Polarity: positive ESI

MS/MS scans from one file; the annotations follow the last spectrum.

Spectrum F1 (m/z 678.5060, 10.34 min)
86.0965:48 C5H12N+
184.0734:1000 C5H15NO4P+
228.1548:16
237.1513:14
355.8447:15
678.5085:103 precursor
Spectrum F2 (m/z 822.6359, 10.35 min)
60.0808:12
86.0965:55 C5H12N+
102.1279:11
104.1068:10
105.0367:10
125.0001:20
175.1892:12
184.0734:1000 C5H15NO4P+
276.9205:10
320.8739:11
345.0738:11
358.1928:10
531.4863:10
822.6385:27 precursor
Spectrum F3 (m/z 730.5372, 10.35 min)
60.0808:11
86.0965:54 C5H12N+
124.9998:20
184.0734:1000 C5H15NO4P+
730.5377:36 precursor
Spectrum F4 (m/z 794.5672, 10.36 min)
58.0529:10
86.0964:71 C5H12N+
124.9999:22
184.0733:1000 C5H15NO4P+
794.5702:33 precursor
Spectrum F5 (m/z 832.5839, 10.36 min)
60.0808:16
86.0965:57 C5H12N+
124.9999:19
184.0734:1000 C5H15NO4P+
832.5842:37 precursor
Spectrum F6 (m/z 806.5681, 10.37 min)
86.0965:31
124.9997:11
184.0734:1000 C5H15NO4P+
806.5692:75 precursor
Spectrum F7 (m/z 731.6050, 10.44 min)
60.0807:19
86.0964:70 C5H12N+
104.1070:10
124.9997:27
184.0733:1000 C5H15NO4P+
185.0768:19
Spectrum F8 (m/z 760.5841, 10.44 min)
86.0965:32
124.9998:15
184.0733:1000 C5H15NO4P+
185.0770:18
760.5839:82 precursor
Spectrum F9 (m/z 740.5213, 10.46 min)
57.0700:168 C4H9+
67.0544:79 C5H7+
69.0699:65 C5H9+
71.0856:118 C5H11+
77.0618:43
79.0545:79 C6H7+
81.0700:109 C6H9+
83.0857:65 C6H11+
85.1012:71 C6H13+
91.0545:97 C7H7+
93.0703:73 C7H9+
95.0856:141 C7H11+
105.0699:64 C8H9+
107.0857:53 C8H11+
109.1015:100 C8H13+
119.0857:81 C9H11+
133.1015:44 C10H13+
184.0735:158 C5H15NO4P+
237.2128:49
313.2739:443 C19H37O3+
599.5030:1000 C39H67O4+
Spectrum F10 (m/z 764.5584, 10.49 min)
60.0809:15
86.0966:44 C5H12N+
102.1279:103 C6H16N+
124.9999:29
184.0735:1000 C5H15NO4P+
372.6973:12
446.1671:11
672.3088:12
764.5571:49 precursor
Spectrum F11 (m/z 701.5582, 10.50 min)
60.0808:12
86.0964:43 C5H12N+
104.1070:13
124.9998:19
184.0733:1000 C5H15NO4P+
701.5590:14 precursor
Spectrum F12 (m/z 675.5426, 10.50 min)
86.0964:34
184.0734:1000 C5H15NO4P+
675.5415:28 precursor

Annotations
F1 (678.5060): Level 3: PC 28:0 | C36H72NO8P | [M+H]+.
F2 (822.6359): Lipid: PC O-40:5 (C48H88NO7P, [M+H]+).
F3 (730.5372): Composition C40H77NO8P+; not identified further. Likely class: Glycerophospholipids.
F4 (794.5672): Likely formula C45H80NO8P ([M+H]+, ion C45H81NO8P+). Likely class: Glycerophospholipids.
F5 (832.5839): Likely formula C48H82NO8P ([M+H]+, ion C48H83NO8P+). Likely class: Glycerophospholipids.
F6 (806.5681): [M+H]+ of PC 38:6, C46H80NO8P.
F7 (731.6050): Lipid: SM 36:1;O2 (C41H83N2O6P, [M+H]+). Only the total of carbons and double bonds is known.
F8 (760.5841): Likely formula C42H82NO8P ([M+H]+, ion C42H83NO8P+). Likely class: Glycerophospholipids.
F9 (740.5213): Composition C41H75NO8P+; not identified further. Likely class: Glycerophospholipids.
F10 (764.5584): [M+H]+ of PC O-36:6, C44H78NO7P (rule-based lipid annotation).
F11 (701.5582): sphingomyelin; SM 34:2;O2; C39H77N2O6P; [M+H]+.
F12 (675.5426): Likely formula C37H75N2O6P ([M+H]+, ion C37H76N2O6P+).
